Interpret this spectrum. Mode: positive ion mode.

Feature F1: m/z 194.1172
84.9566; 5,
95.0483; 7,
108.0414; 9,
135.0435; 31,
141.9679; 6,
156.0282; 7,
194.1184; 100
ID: Composition C11H16NO2+; not identified further. RT 3.1 min.
Peak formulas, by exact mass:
- 194.1184 = C11H16NO2+ (precursor)
- 135.0435 = C8H7O2+ loss of C3H9N
- 95.0483 = C6H7O+ loss of C5H9NO

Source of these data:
Species: Citrus sinensis
MS platform: maXis 4G
Study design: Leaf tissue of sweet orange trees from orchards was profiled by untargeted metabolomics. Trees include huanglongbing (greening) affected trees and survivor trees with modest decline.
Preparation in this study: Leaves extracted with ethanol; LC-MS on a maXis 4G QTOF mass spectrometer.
Method: maXis 4G LC-MS
Extract: ethanol
Material: leaf
Dataset: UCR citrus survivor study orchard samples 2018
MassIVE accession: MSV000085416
